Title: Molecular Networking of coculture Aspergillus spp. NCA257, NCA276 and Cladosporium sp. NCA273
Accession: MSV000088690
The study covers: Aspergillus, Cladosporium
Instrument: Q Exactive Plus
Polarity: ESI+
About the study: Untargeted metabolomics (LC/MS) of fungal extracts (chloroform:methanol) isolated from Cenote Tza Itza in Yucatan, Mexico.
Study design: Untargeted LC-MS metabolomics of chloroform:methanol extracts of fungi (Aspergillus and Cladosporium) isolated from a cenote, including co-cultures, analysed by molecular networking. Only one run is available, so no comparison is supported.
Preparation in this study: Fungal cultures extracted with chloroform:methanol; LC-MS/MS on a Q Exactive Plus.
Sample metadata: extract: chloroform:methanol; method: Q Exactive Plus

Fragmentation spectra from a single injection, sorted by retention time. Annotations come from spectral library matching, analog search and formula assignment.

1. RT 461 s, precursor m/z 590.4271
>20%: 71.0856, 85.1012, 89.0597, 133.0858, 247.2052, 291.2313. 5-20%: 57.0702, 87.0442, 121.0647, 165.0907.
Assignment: Ion C31H60NO9+, likely [M+NH4]+ of C31H56O9; structure open. Likely class: Phenol ethers. (p = 0.97).
Ranked candidates for C31H56O9 [M+NH4]+: CCCCCCCCCc1ccc(OCCOCCOCCOCCOCCOCCOCCOCCO)cc1: 42%; CCCCCCC(C)(C)c1ccc(OCCOCCOCCOCCOCCOCCOCCOCCO)cc1: 7%; CCC(C)CCC(CC)c1ccc(OCCOCCOCCOCCOCCOCCOCCOCCO)cc1: 3%; something else: 48%
Fragment ions: 291.2313: C19H31O2+; 247.2052: C17H27O+; 165.0907: C10H13O2+; 121.0647: C8H9O+; 87.0442: C4H7O2+; 85.1012: C6H13+; 71.0856: C5H11+; 57.0702: C4H9+

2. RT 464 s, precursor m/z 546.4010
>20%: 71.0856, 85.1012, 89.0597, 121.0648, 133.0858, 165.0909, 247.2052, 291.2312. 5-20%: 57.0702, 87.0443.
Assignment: Ion C29H56NO8+, likely [M+NH4]+ of C29H52O8; structure open. Likely class: Phenol ethers. (p = 0.98).
Ranked candidates for C29H52O8 [M+NH4]+: CCCCCCCCCc1ccc(OCCOCCOCCOCCOCCOCCOCCO)cc1: 49%; CCCCCCC(C)(C)c1ccc(OCCOCCOCCOCCOCCOCCOCCO)cc1: 6%; CCC(C)CCC(CC)c1ccc(OCCOCCOCCOCCOCCOCCOCCO)cc1: 5%; CC(C)CCCCCCc1ccc(OCCOCCOCCOCCOCCOCCOCCO)cc1: 3%; something else: 37%
Fragment ions: 291.2312: C19H31O2+; 247.2052: C17H27O+; 165.0909: C10H13O2+; 121.0648: C8H9O+; 87.0443: C4H7O2+; 85.1012: C6H13+; 71.0856: C5H11+; 57.0702: C4H9+

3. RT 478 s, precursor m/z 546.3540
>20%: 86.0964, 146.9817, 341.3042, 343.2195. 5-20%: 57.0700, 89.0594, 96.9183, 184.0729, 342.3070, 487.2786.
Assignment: Ion C26H54NNaO7P+, likely [M+Na]+ of C26H54NO7P; structure open. Likely class: Glycerophospholipids. (p = 0.91).
Fragment ions: 487.2786: C23H45NaO7P+ (C3H9N lost); 341.3042: C21H41O3+; 146.9817: C2H5NaO4P+; 86.0964: C5H12N+; 57.0700: C4H9+

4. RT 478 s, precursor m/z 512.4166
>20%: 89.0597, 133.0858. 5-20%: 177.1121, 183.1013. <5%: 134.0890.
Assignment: Ion C26H58NO8+, likely [M+NH4]+ of C26H54O8; structure open. Likely class: Organooxygen compounds. (p = 0.94).
Ranked candidates for C26H54O8 [M+NH4]+: Dodecylheptaglycol, CCCCCCCCCCCCOCCOCCOCCOCCOCCOCCOCCO: 30%; CCCCCCCCCCC(C)OCCOCCOCCOCCOCCOCCOCCO (in silico): 5%; something else: 65%
Fragment ions: 183.1013: C10H15O3+; 177.1121: C8H17O4+; 133.0858: C6H13O3+; 89.0597: C4H9O2+

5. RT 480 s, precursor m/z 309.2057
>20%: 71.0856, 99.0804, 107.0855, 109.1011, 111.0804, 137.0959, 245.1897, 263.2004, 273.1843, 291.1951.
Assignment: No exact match. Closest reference: FA 18:3;O ([M+H]+ 295.2268), shifted by +13.9793 (+O -H2). Likely C18H28O4, observed as [M+H]+. The formula is firmer than the structure.
Fragment ions: 291.1951: C18H27O3+ (H2O lost); 137.0959: C9H13O+; 111.0804: C7H11O+; 109.1011: C8H13+; 107.0855: C8H11+; 99.0804: C6H11O+; 71.0856: C5H11+

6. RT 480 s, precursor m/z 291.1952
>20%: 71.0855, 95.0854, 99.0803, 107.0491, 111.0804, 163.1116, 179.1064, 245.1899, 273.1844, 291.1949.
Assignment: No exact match. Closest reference: FA 18:4 ([M+H]+ 277.2162), shifted by +13.9793 (+O -H2). So [M+H]+ of C18H26O3. Treat the relationship as a lead only. Possibly an in-source product of 5.
Fragment ions: 291.1949: precursor; 273.1844: C18H25O2+ (H2O lost); 179.1064: C11H15O2+; 163.1116: C11H15O+; 111.0804: C7H11O+; 107.0491: C7H7O+; 99.0803: C6H11O+; 95.0854: C7H11+; 71.0855: C5H11+

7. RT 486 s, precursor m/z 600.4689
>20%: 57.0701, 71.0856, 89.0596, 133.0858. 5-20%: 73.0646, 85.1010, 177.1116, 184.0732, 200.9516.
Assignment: Level 3: C30H62O10 | [M+NH4]+ | Polidocanol or isomer | CCCCCCCCCCCCOCCOCCOCCOCCOCCOCCOCCOCCOCCO Chain isomers are possible. Class: Organooxygen compounds.
Fragment ions: 177.1116: C8H17O4+; 133.0858: C6H13O3+; 89.0596: C4H9O2+; 85.1010: C6H13+; 73.0646: C4H9O+; 71.0856: C5H11+; 57.0701: C4H9+

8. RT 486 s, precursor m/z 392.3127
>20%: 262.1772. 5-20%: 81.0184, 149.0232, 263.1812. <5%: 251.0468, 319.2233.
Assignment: No annotation.

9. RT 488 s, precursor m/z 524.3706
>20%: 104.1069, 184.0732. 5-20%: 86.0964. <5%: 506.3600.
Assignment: [M+H]+ of LPC 18:0, C26H54NO7P (rule-based lipid annotation).
Fragment ions: 506.3600: C26H53NO6P+ (H2O lost); 184.0732: C5H15NO4P+; 104.1069: C5H14NO+; 86.0964: C5H12N+

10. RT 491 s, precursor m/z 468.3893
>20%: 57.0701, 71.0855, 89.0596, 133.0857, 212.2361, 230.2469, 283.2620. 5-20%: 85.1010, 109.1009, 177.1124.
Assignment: The ion is C24H54NO7+. Likely class: Organooxygen compounds. (p = 0.97).
Fragment ions: 230.2469: C14H32NO+; 212.2361: C14H30N+; 109.1009: C8H13+; 85.1010: C6H13+; 71.0855: C5H11+; 57.0701: C4H9+

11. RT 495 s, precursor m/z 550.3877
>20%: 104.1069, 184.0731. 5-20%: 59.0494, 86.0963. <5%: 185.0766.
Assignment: lysophosphatidylcholine; LPC 20:1; C28H56NO7P; [M+H]+.
Fragment ions: 184.0731: C5H15NO4P+; 104.1069: C5H14NO+; 86.0963: C5H12N+; 59.0494: C3H7O+

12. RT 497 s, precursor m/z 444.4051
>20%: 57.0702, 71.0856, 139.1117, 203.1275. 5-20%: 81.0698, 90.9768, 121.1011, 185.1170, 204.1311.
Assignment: Ion C26H54NO4+, likely [M+NH4]+ of C26H50O4; structure open. Likely class: Fatty Acyls. (p = 0.96).
Ranked candidates for C26H50O4 [M+NH4]+: bis (2ethylhexyl) sebacate, CCCCC(CC)COC(=O)CCCCCCCCC(=O)OCC(CC)CCCC: 7%; Dioctyl sebacate, CCCCCCCCOC(=O)CCCCCCCCC(=O)OCCCCCCCC: 7%; bis(6-methylheptyl) decanedioate, CC(C)CCCCCOC(=O)CCCCCCCCC(=O)OCCCCCC(C)C: 4%; 10-O-(2-ethylhexyl) 1-O-octyl decanedioate, CCCCCCCCOC(=O)CCCCCCCCC(=O)OCC(CC)CCCC: 4%; something else: 78%
Fragment ions: 203.1275: C10H19O4+; 185.1170: C10H17O3+; 139.1117: C9H15O+; 121.1011: C9H13+; 81.0698: C6H9+; 71.0856: C5H11+; 57.0702: C4H9+

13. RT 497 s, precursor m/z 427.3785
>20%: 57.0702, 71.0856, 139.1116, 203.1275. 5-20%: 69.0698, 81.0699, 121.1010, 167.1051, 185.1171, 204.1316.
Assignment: Ion C26H51O4+, likely [M+H]+ of C26H50O4; structure open. Likely class: Fatty Acyls. (p = 0.97).
Ranked candidates for C26H50O4 [M+H]+: bis (2ethylhexyl) sebacate, CCCCC(CC)COC(=O)CCCCCCCCC(=O)OCC(CC)CCCC: 11%; Dioctyl sebacate, CCCCCCCCOC(=O)CCCCCCCCC(=O)OCCCCCCCC: 8%; something else: 81%
Fragment ions: 203.1275: C10H19O4+; 185.1171: C10H17O3+; 139.1116: C9H15O+; 121.1010: C9H13+; 81.0699: C6H9+; 71.0856: C5H11+; 69.0698: C5H9+; 57.0702: C4H9+

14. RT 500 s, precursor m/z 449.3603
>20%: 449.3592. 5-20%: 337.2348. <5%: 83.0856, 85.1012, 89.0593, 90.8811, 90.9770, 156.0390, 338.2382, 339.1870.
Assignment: Ion C26H50NaO4+, likely [M+Na]+ of C26H50O4; structure open. Likely class: Fatty Acyls. Another ion of the same compound would help confirm this. (p = 0.91).
Fragment ions: 449.3592: precursor; 337.2348: C18H34NaO4+; 85.1012: C6H13+; 83.0856: C6H11+

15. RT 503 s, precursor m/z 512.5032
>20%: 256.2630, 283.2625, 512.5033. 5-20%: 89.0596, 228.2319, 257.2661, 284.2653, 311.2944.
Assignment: The ion is C32H66NO3+. Likely class: Fatty Acyls. (p = 0.94).
Fragment ions: 512.5033: precursor; 311.2944: C20H39O2+; 283.2625: C18H35O2+; 256.2630: C16H34NO+; 228.2319: C14H30NO+

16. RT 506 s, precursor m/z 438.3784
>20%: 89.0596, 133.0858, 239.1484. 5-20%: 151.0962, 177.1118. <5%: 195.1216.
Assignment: Ion C23H52NO6+, likely [M+NH4]+ of C23H48O6; structure open. Likely class: Organooxygen compounds. (p = 0.90).
Ranked candidates for C23H48O6 [M+NH4]+: 2-[2-[2-[2-(2-tridecoxyethoxy)ethoxy]ethoxy]ethoxy]ethanol, CCCCCCCCCCCCCOCCOCCOCCOCCOCCO: 13%; CCCCCCCCCCCC(C)OCCOCCOCCOCCOCCO (in silico): 8%; CCCCCCCC(CCCCC)OCCOCCOCCOCCOCCO: 3%; something else: 76%
Fragment ions: 239.1484: C10H23O6+; 195.1216: C8H19O5+; 151.0962: C6H15O4+

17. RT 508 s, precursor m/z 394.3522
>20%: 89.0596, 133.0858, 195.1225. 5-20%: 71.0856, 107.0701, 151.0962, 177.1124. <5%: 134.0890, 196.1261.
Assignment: Ion C21H48NO5+, likely [M+NH4]+ of C21H44O5; structure open. Likely class: Organooxygen compounds. (p = 0.98).
Ranked candidates for C21H44O5 [M+NH4]+: 2-[2-[2-(2-tridecoxyethoxy)ethoxy]ethoxy]ethanol, CCCCCCCCCCCCCOCCOCCOCCOCCO: 13%; 2-[2-[2-(2-tridecan-7-yloxyethoxy)ethoxy]ethoxy]ethanol, CCCCCCC(CCCCCC)OCCOCCOCCOCCO: 6%; CCCCCCCCCCCC(C)OCCOCCOCCOCCO (in silico): 4%; something else: 77%
Fragment ions: 195.1225: C8H19O5+; 151.0962: C6H15O4+; 107.0701: C4H11O3+; 71.0856: C5H11+

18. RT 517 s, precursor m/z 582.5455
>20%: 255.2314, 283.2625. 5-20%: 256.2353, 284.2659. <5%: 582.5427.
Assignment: Ion formula probably C36H72NO4+. Likely class: Fatty Acyls. (p = 0.82).
Fragment ions: 582.5427: precursor; 283.2625: C18H35O2+; 255.2314: C16H31O2+

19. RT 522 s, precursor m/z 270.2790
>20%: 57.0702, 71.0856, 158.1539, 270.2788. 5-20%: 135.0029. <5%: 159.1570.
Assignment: Ion C17H36NO+, likely [M+H]+ of C17H35NO; structure open. (p = 0.97).
Ranked candidates for C17H35NO [M+H]+: N,N-bis(2-ethylhexyl)formamide, CCCCC(CC)CN(C=O)CC(CC)CCCC: 24%; N-octylnonanamide, CCCCCCCCNC(=O)CCCCCCCC: 6%; N,N-dioctylformamide, CCCCCCCCN(C=O)CCCCCCCC: 4%; something else: 66%
Fragment ions: 270.2788: precursor; 158.1539: C9H20NO+; 71.0856: C5H11+; 57.0702: C4H9+

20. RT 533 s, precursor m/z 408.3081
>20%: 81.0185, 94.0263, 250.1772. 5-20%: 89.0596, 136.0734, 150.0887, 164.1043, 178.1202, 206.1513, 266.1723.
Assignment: Not annotated.

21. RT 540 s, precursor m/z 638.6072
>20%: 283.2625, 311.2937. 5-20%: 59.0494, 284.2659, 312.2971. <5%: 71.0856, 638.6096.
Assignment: The ion is C40H80NO4+. (p = 0.95).
Fragment ions: 638.6096: precursor; 311.2937: C20H39O2+; 283.2625: C18H35O2+; 71.0856: C5H11+; 59.0494: C3H7O+

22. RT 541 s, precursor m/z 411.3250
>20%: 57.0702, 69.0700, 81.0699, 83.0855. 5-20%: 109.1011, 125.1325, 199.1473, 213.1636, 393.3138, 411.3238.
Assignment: The ion is C28H43O2+. Likely class: Steroids and steroid derivatives. (p = 1.00).
Fragment ions: 411.3238: precursor; 393.3138: C28H41O+ (H2O lost); 213.1636: C16H21+; 199.1473: C15H19+; 125.1325: C9H17+; 109.1011: C8H13+; 83.0855: C6H11+; 81.0699: C6H9+; 69.0700: C5H9+; 57.0702: C4H9+

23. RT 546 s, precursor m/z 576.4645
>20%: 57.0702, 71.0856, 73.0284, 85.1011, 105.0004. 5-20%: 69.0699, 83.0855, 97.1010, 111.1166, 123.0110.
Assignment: Ion C32H66NO5S+, likely [M+NH4]+ of C32H62O5S; structure open. Likely class: Carboxylic acids and derivatives. (p = 0.90).
Ranked candidates for C32H62O5S [M+NH4]+: CCCCCCCCCCCCCCOC(=O)CCS(=O)CCC(=O)OCCCCCCCCCCCC (in silico): 20%; something else: 80%
Fragment ions: 123.0110: C3H7O3S+; 111.1166: C8H15+; 105.0004: C3H5O2S+; 97.1010: C7H13+; 85.1011: C6H13+; 83.0855: C6H11+; 73.0284: C3H5O2+; 71.0856: C5H11+; 69.0699: C5H9+; 57.0702: C4H9+

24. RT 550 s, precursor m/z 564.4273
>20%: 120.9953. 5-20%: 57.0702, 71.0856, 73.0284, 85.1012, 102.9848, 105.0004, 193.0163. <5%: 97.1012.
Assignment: Ion C30H62NO6S+, likely [M+NH4]+ of C30H58O6S; structure open. (p = 0.95).
Ranked candidates for C30H58O6S [M+NH4]+: Propanoic acid, 3,3'-sulfonylbis-, didodecyl ester, CCCCCCCCCCCCOC(=O)CCS(=O)(=O)CCC(=O)OCCCCCCCCCCCC: 17%; CCCCCCCCCCC(C)OC(=O)CCS(=O)(=O)CCC(=O)OC(C)CCCCCCCCCC (in silico): 3%; something else: 80%
Fragment ions: 193.0163: C6H9O5S+; 120.9953: C3H5O3S+; 105.0004: C3H5O2S+; 102.9848: C3H3O2S+; 97.1012: C7H13+; 85.1012: C6H13+; 73.0284: C3H5O2+; 71.0856: C5H11+; 57.0702: C4H9+

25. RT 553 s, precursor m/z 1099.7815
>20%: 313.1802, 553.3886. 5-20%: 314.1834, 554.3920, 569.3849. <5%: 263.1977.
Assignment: Not annotated.

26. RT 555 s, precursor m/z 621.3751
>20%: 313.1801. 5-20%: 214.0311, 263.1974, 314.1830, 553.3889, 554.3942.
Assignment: Unknown.

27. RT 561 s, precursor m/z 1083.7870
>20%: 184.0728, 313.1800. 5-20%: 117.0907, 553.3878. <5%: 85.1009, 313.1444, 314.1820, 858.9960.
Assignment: Unassigned.

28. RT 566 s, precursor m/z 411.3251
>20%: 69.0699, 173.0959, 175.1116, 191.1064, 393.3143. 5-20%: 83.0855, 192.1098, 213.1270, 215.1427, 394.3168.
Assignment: Ion C28H43O2+, likely [M+H]+ of C28H42O2; structure open. Likely class: Steroids and steroid derivatives. (p = 0.88).
Ranked candidates: CC(C)C(C)C=CC(C)C1CCC2C3=C(CCC21C)C1(C)CCC(O)CC1=CC3=O as [M+H]+: 44%; Ergosterol peroxide, CC(C)C(C)C=CC(C)C1CCC2C1(C)CCC1C23C=CC2(CC(O)CCC12C)OO3 as [M+H-H2O]+: 4%; something else: 52%
Fragment ions: 393.3143: C28H41O+ (H2O lost); 215.1427: C15H19O+; 213.1270: C15H17O+; 191.1064: C12H15O2+; 175.1116: C12H15O+; 173.0959: C12H13O+; 83.0855: C6H11+; 69.0699: C5H9+

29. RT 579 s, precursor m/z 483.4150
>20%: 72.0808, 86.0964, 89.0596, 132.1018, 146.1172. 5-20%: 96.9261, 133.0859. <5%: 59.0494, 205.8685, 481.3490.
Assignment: Ion C28H55N2O4+, likely [M+H]+ of C28H54N2O4; structure open. Likely class: Carboxylic acids and derivatives. (p = 0.94).
Fragment ions: 146.1172: C7H16NO2+; 132.1018: C6H14NO2+; 86.0964: C5H12N+; 72.0808: C4H10N+; 59.0494: C3H7O+

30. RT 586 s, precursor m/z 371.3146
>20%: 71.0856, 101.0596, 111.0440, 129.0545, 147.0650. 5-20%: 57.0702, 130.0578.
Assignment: Level 2: Di(2-ethylhexyl) adipate | C22H42O4 | [M+H]+ | CCCCC(CC)COC(=O)CCCCC(=O)OCC(CC)CCCC. Belongs to Lipids and lipid-like molecules / Fatty Acyls.
Fragment ions: 147.0650: C6H11O4+; 129.0545: C6H9O3+; 111.0440: C6H7O2+; 101.0596: C5H9O2+; 71.0856: C5H11+; 57.0702: C4H9+ from *CCCC

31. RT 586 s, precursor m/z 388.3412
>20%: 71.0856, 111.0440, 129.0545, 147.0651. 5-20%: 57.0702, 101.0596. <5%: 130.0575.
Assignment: Di(2-ethylhexyl) adipate, CCCCC(CC)COC(=O)CCCCC(=O)OCC(CC)CCCC; C22H42O4, [M+NH4]+. No standard was run. Likely class: Fatty Acyls. (p = 0.93).
Ranked candidates for C22H42O4 [M+NH4]+: Di(2-ethylhexyl) adipate, CCCCC(CC)COC(=O)CCCCC(=O)OCC(CC)CCCC: 93%; something else: 7%
Fragment ions: 147.0651: C6H11O4+; 129.0545: C6H9O3+; 111.0440: C6H7O2+; 101.0596: C5H9O2+; 71.0856: C5H11+; 57.0702: C4H9+ from *CCCC
